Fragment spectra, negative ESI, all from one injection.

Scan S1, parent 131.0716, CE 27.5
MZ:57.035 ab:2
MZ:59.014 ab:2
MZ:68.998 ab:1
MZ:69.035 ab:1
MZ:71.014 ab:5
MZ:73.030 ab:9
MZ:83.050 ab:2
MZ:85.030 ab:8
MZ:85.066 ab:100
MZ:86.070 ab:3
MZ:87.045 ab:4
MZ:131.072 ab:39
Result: The ion is C6H11O3-.
Peak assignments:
- m/z 131.072 precursor
- m/z 87.045 C4H7O2- (loss of C2H4O)
- m/z 85.066 C5H9O- (loss of CH2O2)
- m/z 85.030 C4H5O2- (loss of C2H6O)
- m/z 73.030 C3H5O2- (loss of C3H6O)
- m/z 71.014 C3H3O2- (loss of C3H8O)

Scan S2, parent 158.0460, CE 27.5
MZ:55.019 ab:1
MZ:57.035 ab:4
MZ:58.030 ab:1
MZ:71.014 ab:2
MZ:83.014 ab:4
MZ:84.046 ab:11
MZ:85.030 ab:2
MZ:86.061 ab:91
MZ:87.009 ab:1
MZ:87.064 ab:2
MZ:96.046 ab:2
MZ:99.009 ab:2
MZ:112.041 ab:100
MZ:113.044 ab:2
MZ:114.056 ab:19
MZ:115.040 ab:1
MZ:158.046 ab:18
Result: The ion is C6H8NO4-.
Peak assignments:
- m/z 158.046 precursor
- m/z 114.056 C5H8NO2- (loss of CO2)
- m/z 112.041 C5H6NO2- (loss of CH2O2)
- m/z 86.061 C4H8NO- (loss of C2O3)
- m/z 84.046 C4H6NO- (loss of C2H2O3)
- m/z 57.035 C3H5O-

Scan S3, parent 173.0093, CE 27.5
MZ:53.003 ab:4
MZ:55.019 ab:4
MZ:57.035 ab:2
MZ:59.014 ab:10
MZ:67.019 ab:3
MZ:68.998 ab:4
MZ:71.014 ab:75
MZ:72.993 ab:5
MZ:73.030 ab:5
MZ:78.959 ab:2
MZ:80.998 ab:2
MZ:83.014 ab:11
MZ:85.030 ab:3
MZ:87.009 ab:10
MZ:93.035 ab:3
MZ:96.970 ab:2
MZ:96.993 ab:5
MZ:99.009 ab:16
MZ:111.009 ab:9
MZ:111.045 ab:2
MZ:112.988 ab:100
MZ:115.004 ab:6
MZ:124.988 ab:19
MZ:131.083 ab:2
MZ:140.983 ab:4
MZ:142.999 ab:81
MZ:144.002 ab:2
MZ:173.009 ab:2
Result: Neutral formula C6H6O6 ([M-H]-); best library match Dehydroascorbic acid, SMILES O=C1OC(C(O)CO)C(=O)C1=O.
Peak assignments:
- m/z 173.009 precursor
- m/z 142.999 C5H3O5- (loss of CH2O)
- m/z 115.004 C4H3O4- (loss of C2H2O2)
- m/z 112.988 C4HO4- (loss of C2H4O2)
- m/z 111.009 C5H3O3- (loss of CH2O3)
- m/z 99.009 C4H3O3- (loss of C2H2O3)
- m/z 96.993 C4HO3- (loss of C2H4O3)
- m/z 87.009 C3H3O3- (loss of C3H2O3)
- m/z 85.030 C4H5O2- (loss of C2O4)
- m/z 83.014 C4H3O2- (loss of C2H2O4)
- m/z 80.998 C4HO2- (loss of C2H4O4)
- m/z 73.030 C3H5O2- (loss of C3O4)
- m/z 72.993 C2HO3-
- m/z 71.014 C3H3O2-
- m/z 68.998 C3HO2-
- m/z 67.019 C4H3O-
- m/z 59.014 C2H3O2- acetate or sugar cross-ring ion
- m/z 57.035 C3H5O-
- m/z 55.019 C3H3O-
- m/z 53.003 C3HO-

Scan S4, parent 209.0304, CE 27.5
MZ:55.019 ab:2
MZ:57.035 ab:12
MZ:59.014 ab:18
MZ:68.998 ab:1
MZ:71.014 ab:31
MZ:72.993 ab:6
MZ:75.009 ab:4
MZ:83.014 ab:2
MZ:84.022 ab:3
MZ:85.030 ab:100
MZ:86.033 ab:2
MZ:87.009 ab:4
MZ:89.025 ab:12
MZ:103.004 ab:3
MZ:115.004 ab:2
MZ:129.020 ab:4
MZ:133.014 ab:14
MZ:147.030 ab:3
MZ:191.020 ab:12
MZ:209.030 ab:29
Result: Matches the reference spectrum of Mucic acid. Formula C6H10O8, ion [M-H]-, structure O=C(O)C(O)C(O)C(O)C(O)C(=O)O.
Peak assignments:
- m/z 209.030 precursor
- m/z 191.020 C6H7O7- (loss of H2O)
- m/z 147.030 C5H7O5- (loss of CH2O3)
- m/z 133.014 C4H5O5- (loss of C2H4O3)
- m/z 129.020 C5H5O4- (loss of CH4O4)
- m/z 115.004 C4H3O4- (loss of C2H6O4)
- m/z 103.004 C3H3O4-
- m/z 89.025 C3H5O3-
- m/z 87.009 C3H3O3-
- m/z 85.030 C4H5O2-
- m/z 83.014 C4H3O2-
- m/z 75.009 C2H3O3-
- m/z 72.993 C2HO3-
- m/z 71.014 C3H3O2-
- m/z 68.998 C3HO2-
- m/z 59.014 C2H3O2- acetate or sugar cross-ring ion
- m/z 57.035 C3H5O-
- m/z 55.019 C3H3O-

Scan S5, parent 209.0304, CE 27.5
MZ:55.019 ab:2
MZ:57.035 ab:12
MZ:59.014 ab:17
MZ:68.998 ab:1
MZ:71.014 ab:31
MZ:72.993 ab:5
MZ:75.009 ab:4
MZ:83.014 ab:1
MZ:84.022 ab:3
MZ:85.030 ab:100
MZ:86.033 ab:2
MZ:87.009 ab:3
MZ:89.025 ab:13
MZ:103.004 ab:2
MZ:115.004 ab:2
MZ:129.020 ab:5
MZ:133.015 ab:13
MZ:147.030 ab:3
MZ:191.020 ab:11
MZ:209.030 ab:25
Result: C6H10O8, seen as [M-H]-. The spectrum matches Mucic acid, OC(C(O)C(=O)O)C(O)C(O)C(=O)O (MSI level 2).
Peak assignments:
- m/z 209.030 precursor
- m/z 191.020 C6H7O7- (loss of H2O)
- m/z 147.030 C5H7O5- (loss of CH2O3)
- m/z 133.015 C4H5O5- (loss of C2H4O3)
- m/z 129.020 C5H5O4- (loss of CH4O4)
- m/z 115.004 C4H3O4- (loss of C2H6O4)
- m/z 103.004 C3H3O4-
- m/z 89.025 C3H5O3-
- m/z 87.009 C3H3O3-
- m/z 85.030 C4H5O2-
- m/z 83.014 C4H3O2-
- m/z 75.009 C2H3O3-
- m/z 72.993 C2HO3-
- m/z 71.014 C3H3O2-
- m/z 68.998 C3HO2-
- m/z 59.014 C2H3O2- acetate or sugar cross-ring ion
- m/z 57.035 C3H5O-
- m/z 55.019 C3H3O-

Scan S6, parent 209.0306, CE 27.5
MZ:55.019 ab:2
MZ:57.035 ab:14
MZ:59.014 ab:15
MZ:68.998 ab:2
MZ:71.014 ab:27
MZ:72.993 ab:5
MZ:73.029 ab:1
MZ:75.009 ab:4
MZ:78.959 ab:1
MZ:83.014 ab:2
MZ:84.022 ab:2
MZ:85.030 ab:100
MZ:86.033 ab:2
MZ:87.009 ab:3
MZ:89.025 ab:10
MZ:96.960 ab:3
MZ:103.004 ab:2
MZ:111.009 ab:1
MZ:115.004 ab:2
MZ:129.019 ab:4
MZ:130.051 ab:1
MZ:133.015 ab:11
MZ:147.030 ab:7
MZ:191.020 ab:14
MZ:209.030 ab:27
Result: [M-H]- of Mucic acid (C6H10O8); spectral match. O=C(O)C(O)C(O)C(O)C(O)C(=O)O.
Peak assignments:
- m/z 209.030 precursor
- m/z 191.020 C6H7O7- (loss of H2O)
- m/z 147.030 C5H7O5- (loss of CH2O3)
- m/z 133.015 C4H5O5- (loss of C2H4O3)
- m/z 129.019 C5H5O4- (loss of CH4O4)
- m/z 115.004 C4H3O4- (loss of C2H6O4)
- m/z 103.004 C3H3O4-
- m/z 89.025 C3H5O3-
- m/z 87.009 C3H3O3-
- m/z 85.030 C4H5O2-
- m/z 83.014 C4H3O2-
- m/z 75.009 C2H3O3-
- m/z 72.993 C2HO3-
- m/z 71.014 C3H3O2-
- m/z 68.998 C3HO2-
- m/z 59.014 C2H3O2- acetate or sugar cross-ring ion
- m/z 57.035 C3H5O-
- m/z 55.019 C3H3O-

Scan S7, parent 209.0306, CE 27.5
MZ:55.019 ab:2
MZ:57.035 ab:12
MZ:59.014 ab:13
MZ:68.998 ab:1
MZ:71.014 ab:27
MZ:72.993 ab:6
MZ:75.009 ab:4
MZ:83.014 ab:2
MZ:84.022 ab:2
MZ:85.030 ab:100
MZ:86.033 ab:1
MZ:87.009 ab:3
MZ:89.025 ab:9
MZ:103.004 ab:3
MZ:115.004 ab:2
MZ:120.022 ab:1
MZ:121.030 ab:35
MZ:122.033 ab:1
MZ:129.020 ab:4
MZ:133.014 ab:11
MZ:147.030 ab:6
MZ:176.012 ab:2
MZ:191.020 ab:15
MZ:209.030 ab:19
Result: Neutral formula C6H10O8 ([M-H]-); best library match Mucic acid, SMILES O=C(O)C(O)C(O)C(O)C(O)C(=O)O.
Peak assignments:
- m/z 209.030 precursor
- m/z 191.020 C6H7O7- (loss of H2O)
- m/z 147.030 C5H7O5- (loss of CH2O3)
- m/z 133.014 C4H5O5- (loss of C2H4O3)
- m/z 129.020 C5H5O4- (loss of CH4O4)
- m/z 115.004 C4H3O4- (loss of C2H6O4)
- m/z 103.004 C3H3O4-
- m/z 89.025 C3H5O3-
- m/z 87.009 C3H3O3-
- m/z 85.030 C4H5O2-
- m/z 83.014 C4H3O2-
- m/z 75.009 C2H3O3-
- m/z 72.993 C2HO3-
- m/z 71.014 C3H3O2-
- m/z 68.998 C3HO2-
- m/z 59.014 C2H3O2- acetate or sugar cross-ring ion
- m/z 57.035 C3H5O-
- m/z 55.019 C3H3O-

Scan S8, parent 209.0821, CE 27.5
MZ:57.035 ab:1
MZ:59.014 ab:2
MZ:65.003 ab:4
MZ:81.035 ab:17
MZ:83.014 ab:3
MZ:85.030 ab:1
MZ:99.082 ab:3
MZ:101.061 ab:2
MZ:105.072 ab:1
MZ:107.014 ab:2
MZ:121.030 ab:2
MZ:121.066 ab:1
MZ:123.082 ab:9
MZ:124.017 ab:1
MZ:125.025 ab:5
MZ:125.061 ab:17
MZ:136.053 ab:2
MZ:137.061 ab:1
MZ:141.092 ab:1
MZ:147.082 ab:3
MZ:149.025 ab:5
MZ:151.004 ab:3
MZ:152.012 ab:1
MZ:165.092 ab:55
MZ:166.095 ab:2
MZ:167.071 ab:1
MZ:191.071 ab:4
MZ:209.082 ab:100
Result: C11H13O4-; most likely C11H14O4 as [M-H]-. No structure assigned. Likely class: Organooxygen compounds.
Peak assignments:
- m/z 209.082 precursor
- m/z 191.071 C11H11O3- (loss of H2O)
- m/z 165.092 C10H13O2- (loss of CO2)
- m/z 149.025 C8H5O3- (loss of C3H8O)
- m/z 147.082 C10H11O- (loss of CH2O3)
- m/z 125.061 C7H9O2- (loss of C4H4O2)
- m/z 125.025 C6H5O3- (loss of C5H8O)
- m/z 123.082 C8H11O- (loss of C3H2O3)
- m/z 101.061 C5H9O2-
- m/z 83.014 C4H3O2-
- m/z 81.035 C5H5O-
- m/z 65.003 C4HO-
Ranked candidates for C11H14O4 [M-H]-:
- 1-(2,4,6-trihydroxyphenyl)pentan-1-one, CCCCC(=O)c1c(O)cc(O)cc1O 0.38
- 2-methylbutanoyl phloroglucinol, CCC(C)C(=O)c1c(O)cc(O)cc1O 0.16
- phlorisovalerophenone, CC(C)CC(=O)c1c(O)cc(O)cc1O 0.11
- not listed 0.35

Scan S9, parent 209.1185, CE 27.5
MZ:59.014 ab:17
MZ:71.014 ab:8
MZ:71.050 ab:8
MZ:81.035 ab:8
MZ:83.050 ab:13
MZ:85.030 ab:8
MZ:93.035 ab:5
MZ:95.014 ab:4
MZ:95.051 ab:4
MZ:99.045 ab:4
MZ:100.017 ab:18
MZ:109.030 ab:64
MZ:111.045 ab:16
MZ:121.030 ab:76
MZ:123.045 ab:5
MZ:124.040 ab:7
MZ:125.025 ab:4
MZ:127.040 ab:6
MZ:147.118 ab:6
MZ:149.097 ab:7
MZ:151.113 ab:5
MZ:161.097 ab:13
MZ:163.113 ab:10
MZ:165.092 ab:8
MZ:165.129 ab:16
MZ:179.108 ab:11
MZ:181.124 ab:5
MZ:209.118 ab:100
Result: The ion is C12H17O3-.
Peak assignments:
- m/z 209.118 precursor
- m/z 181.124 C11H17O2- (loss of CO)
- m/z 179.108 C11H15O2- (loss of CH2O)
- m/z 165.129 C11H17O- (loss of CO2)
- m/z 165.092 C10H13O2- (loss of C2H4O)
- m/z 163.113 C11H15O- (loss of CH2O2)
- m/z 161.097 C11H13O- (loss of CH4O2)
- m/z 151.113 C10H15O- (loss of C2H2O2)
- m/z 149.097 C10H13O- (loss of C2H4O2)
- m/z 147.118 C11H15- (loss of CH2O3)
- m/z 127.040 C6H7O3- (loss of C6H10)
- m/z 125.025 C6H5O3- (loss of C6H12)
- m/z 123.045 C7H7O2- (loss of C5H10O)
- m/z 121.030 C7H5O2- (loss of C5H12O)
- m/z 111.045 C6H7O2- (loss of C6H10O)
- m/z 109.030 C6H5O2-
- m/z 99.045 C5H7O2-
- m/z 95.051 C6H7O-
- m/z 95.014 C5H3O2-
- m/z 93.035 C6H5O-
- m/z 85.030 C4H5O2-
- m/z 83.050 C5H7O-
- m/z 81.035 C5H5O-
- m/z 71.050 C4H7O-
- m/z 71.014 C3H3O2-
- m/z 59.014 C2H3O2-

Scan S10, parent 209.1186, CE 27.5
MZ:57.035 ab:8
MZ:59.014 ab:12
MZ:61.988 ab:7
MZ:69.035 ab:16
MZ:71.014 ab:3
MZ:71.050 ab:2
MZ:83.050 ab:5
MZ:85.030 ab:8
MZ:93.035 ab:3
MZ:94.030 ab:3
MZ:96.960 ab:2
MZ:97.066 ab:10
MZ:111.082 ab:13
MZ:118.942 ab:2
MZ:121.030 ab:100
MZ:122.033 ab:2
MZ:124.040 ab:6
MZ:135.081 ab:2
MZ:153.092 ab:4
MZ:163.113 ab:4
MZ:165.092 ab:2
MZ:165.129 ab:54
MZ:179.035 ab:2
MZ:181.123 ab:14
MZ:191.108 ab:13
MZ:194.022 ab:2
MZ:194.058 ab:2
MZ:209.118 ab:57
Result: The ion is C12H17O3-.
Peak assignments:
- m/z 209.118 precursor
- m/z 191.108 C12H15O2- (loss of H2O)
- m/z 181.123 C11H17O2- (loss of CO)
- m/z 165.129 C11H17O- (loss of CO2)
- m/z 153.092 C9H13O2- (loss of C3H4O)
- m/z 121.030 C7H5O2- (loss of C5H12O)
- m/z 111.082 C7H11O- (loss of C5H6O2)
- m/z 97.066 C6H9O-
- m/z 85.030 C4H5O2-
- m/z 83.050 C5H7O-
- m/z 69.035 C4H5O-
- m/z 59.014 C2H3O2-
- m/z 57.035 C3H5O-

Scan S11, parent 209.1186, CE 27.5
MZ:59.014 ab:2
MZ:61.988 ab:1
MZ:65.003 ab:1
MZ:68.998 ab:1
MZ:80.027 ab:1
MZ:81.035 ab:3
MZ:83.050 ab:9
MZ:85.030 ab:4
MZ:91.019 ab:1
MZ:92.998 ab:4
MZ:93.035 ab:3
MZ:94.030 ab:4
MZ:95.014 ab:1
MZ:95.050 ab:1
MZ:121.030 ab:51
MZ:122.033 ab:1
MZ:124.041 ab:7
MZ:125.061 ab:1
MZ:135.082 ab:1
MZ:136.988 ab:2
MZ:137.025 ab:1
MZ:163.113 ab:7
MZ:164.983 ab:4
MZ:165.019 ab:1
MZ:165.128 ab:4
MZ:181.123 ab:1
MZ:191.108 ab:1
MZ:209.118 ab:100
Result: The ion is C12H17O3-.
Peak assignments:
- m/z 209.118 precursor
- m/z 165.128 C11H17O- (loss of CO2)
- m/z 163.113 C11H15O- (loss of CH2O2)
- m/z 121.030 C7H5O2- (loss of C5H12O)
- m/z 93.035 C6H5O-
- m/z 85.030 C4H5O2-
- m/z 83.050 C5H7O-
- m/z 81.035 C5H5O-

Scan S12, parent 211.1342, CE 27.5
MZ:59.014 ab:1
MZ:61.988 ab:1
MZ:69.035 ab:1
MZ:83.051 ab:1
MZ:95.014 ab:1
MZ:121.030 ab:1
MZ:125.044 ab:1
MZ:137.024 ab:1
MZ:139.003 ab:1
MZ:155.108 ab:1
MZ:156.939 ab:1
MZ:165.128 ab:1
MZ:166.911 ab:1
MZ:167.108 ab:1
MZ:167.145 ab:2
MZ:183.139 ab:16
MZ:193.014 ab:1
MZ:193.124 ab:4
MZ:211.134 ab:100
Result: The ion is C12H19O3-.
Peak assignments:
- m/z 211.134 precursor
- m/z 193.124 C12H17O2- (loss of H2O)
- m/z 183.139 C11H19O2- (loss of CO)
- m/z 167.145 C11H19O- (loss of CO2)
- m/z 167.108 C10H15O2- (loss of C2H4O)
- m/z 95.014 C5H3O2-
- m/z 69.035 C4H5O-
- m/z 59.014 C2H3O2-

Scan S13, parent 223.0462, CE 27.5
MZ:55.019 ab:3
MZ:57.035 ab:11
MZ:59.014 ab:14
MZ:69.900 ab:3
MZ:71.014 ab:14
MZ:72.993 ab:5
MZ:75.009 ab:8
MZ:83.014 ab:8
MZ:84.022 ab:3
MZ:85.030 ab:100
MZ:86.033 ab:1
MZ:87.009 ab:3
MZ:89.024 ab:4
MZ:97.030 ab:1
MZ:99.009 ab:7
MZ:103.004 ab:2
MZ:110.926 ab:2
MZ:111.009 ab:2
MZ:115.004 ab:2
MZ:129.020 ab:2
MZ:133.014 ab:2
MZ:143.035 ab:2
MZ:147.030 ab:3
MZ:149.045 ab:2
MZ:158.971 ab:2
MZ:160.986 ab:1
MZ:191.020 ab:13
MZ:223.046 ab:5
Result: C7H11O8-; most likely C7H12O8 as [M-H]-. No structure assigned.
Peak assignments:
- m/z 223.046 precursor
- m/z 191.020 C6H7O7- (loss of CH4O)
- m/z 99.009 C4H3O3-
- m/z 85.030 C4H5O2-
- m/z 83.014 C4H3O2-
- m/z 75.009 C2H3O3-
- m/z 72.993 C2HO3-
- m/z 71.014 C3H3O2-
- m/z 59.014 C2H3O2-
- m/z 57.035 C3H5O-

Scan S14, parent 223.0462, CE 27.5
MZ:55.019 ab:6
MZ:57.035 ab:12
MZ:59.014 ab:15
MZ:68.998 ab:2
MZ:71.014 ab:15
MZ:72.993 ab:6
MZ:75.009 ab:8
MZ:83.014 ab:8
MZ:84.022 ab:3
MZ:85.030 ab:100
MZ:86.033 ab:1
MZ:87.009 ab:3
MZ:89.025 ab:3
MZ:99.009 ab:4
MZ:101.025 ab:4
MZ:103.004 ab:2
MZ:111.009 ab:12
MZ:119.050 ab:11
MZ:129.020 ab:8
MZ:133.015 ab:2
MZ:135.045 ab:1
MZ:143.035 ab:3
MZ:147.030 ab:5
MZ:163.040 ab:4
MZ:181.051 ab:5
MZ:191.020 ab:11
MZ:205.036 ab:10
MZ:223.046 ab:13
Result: C7H11O8-; most likely C7H12O8 as [M-H]-. No structure assigned.
Peak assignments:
- m/z 223.046 precursor
- m/z 205.036 C7H9O7- (loss of H2O)
- m/z 191.020 C6H7O7- (loss of CH4O)
- m/z 147.030 C5H7O5- (loss of C2H4O3)
- m/z 129.020 C5H5O4- (loss of C2H6O4)
- m/z 111.009 C5H3O3-
- m/z 85.030 C4H5O2-
- m/z 83.014 C4H3O2-
- m/z 75.009 C2H3O3-
- m/z 72.993 C2HO3-
- m/z 71.014 C3H3O2-
- m/z 59.014 C2H3O2-
- m/z 57.035 C3H5O-
- m/z 55.019 C3H3O-
Ranked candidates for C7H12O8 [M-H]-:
- 2,3,5-trihydroxy-4-methoxyhexanedioic acid, COC(C(O)C(=O)O)C(O)C(O)C(=O)O 0.40
- 2,3,5,6-tetrahydroxyheptanedioic acid, O=C(O)C(O)C(O)CC(O)C(O)C(=O)O 0.05
- 2,3,4,5-tetrahydroxy-3-methylhexanedioic acid, CC(O)(C(O)C(=O)O)C(O)C(O)C(=O)O 0.04
- 2,3,4,5-tetrahydroxy-2-methylhexanedioic acid, CC(O)(C(=O)O)C(O)C(O)C(O)C(=O)O 0.03
- not listed 0.48

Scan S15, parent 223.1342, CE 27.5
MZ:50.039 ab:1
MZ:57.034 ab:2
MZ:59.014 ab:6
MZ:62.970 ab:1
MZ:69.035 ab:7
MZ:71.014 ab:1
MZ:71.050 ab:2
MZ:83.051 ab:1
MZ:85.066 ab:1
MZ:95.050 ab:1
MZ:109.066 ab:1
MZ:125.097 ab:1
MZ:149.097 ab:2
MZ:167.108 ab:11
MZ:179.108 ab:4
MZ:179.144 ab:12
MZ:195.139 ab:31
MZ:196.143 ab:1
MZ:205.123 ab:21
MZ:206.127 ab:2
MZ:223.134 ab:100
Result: The ion is C13H19O3-. Likely class: Fatty Acyls.
Peak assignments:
- m/z 223.134 precursor
- m/z 205.123 C13H17O2- (loss of H2O)
- m/z 195.139 C12H19O2- (loss of CO)
- m/z 179.144 C12H19O- (loss of CO2)
- m/z 179.108 C11H15O2- (loss of C2H4O)
- m/z 167.108 C10H15O2- (loss of C3H4O)
- m/z 149.097 C10H13O- (loss of C3H6O2)
- m/z 125.097 C8H13O- (loss of C5H6O2)
- m/z 83.051 C5H7O-
- m/z 71.050 C4H7O-
- m/z 69.035 C4H5O-
- m/z 59.014 C2H3O2-
- m/z 57.034 C3H5O-

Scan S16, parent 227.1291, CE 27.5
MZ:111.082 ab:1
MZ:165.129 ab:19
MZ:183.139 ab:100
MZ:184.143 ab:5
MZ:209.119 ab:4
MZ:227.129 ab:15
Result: The ion is C12H19O4-.
Peak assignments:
- m/z 227.129 precursor
- m/z 183.139 C11H19O2- (loss of CO2)
- m/z 165.129 C11H17O- (loss of CH2O3)

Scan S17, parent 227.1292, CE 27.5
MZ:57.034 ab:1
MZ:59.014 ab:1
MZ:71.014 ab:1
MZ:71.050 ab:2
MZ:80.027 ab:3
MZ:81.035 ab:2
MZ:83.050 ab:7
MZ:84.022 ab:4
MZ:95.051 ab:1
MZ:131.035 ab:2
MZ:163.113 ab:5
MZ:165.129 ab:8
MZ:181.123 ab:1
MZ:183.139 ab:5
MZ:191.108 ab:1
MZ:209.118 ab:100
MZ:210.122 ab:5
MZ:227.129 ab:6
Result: The ion is C12H19O4-.
Peak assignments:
- m/z 227.129 precursor
- m/z 209.118 C12H17O3- (loss of H2O)
- m/z 183.139 C11H19O2- (loss of CO2)
- m/z 165.129 C11H17O- (loss of CH2O3)
- m/z 163.113 C11H15O- (loss of CH2O2 + H2O)
- m/z 83.050 C5H7O-

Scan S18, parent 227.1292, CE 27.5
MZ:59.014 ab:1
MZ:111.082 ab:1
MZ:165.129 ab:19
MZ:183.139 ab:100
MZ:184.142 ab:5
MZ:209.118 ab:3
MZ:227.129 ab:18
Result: The ion is C12H19O4-.
Peak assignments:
- m/z 227.129 precursor
- m/z 183.139 C11H19O2- (loss of CO2)
- m/z 165.129 C11H17O- (loss of CH2O3)

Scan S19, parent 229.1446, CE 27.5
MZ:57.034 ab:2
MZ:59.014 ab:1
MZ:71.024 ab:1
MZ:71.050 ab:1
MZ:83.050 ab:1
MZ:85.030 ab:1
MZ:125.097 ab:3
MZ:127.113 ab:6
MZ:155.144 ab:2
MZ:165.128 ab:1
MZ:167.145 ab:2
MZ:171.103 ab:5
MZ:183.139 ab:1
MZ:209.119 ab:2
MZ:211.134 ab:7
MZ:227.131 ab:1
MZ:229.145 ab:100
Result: The ion is C12H21O4-.
Peak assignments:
- m/z 229.145 precursor
- m/z 211.134 C12H19O3- (loss of H2O)
- m/z 183.139 C11H19O2- (loss of CH2O2)
- m/z 171.103 C9H15O3- (loss of C3H6O)
- m/z 167.145 C11H19O- (loss of CH2O3)
- m/z 165.128 C11H17O- (loss of CH2O2 + H2O)
- m/z 155.144 C10H19O- (loss of C2H2O3)
- m/z 127.113 C8H15O-
- m/z 125.097 C8H13O-
- m/z 85.030 C4H5O2-
- m/z 83.050 C5H7O-
- m/z 71.050 C4H7O-
- m/z 59.014 C2H3O2-
- m/z 57.034 C3H5O-

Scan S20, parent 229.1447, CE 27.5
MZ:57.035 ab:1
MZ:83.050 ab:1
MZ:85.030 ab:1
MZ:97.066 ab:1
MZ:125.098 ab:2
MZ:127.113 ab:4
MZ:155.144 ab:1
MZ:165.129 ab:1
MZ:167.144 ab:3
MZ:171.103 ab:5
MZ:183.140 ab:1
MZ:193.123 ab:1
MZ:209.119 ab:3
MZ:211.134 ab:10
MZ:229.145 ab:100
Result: The ion is C12H21O4-.
Peak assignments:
- m/z 229.145 precursor
- m/z 211.134 C12H19O3- (loss of H2O)
- m/z 193.123 C12H17O2- (loss of 2 H2O)
- m/z 183.140 C11H19O2- (loss of CH2O2)
- m/z 171.103 C9H15O3- (loss of C3H6O)
- m/z 167.144 C11H19O- (loss of CH2O3)
- m/z 165.129 C11H17O- (loss of CH2O2 + H2O)
- m/z 155.144 C10H19O- (loss of C2H2O3)
- m/z 127.113 C8H15O-
- m/z 125.098 C8H13O-
- m/z 97.066 C6H9O-
- m/z 85.030 C4H5O2-
- m/z 83.050 C5H7O-
- m/z 57.035 C3H5O-

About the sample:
Organism listed for the study: Rhynchosia volubilis
Mass spectrometer: Q Exactive
Project: Reference metabolome of Rhynchosia volubilis, several tissues, redundant spectra removed
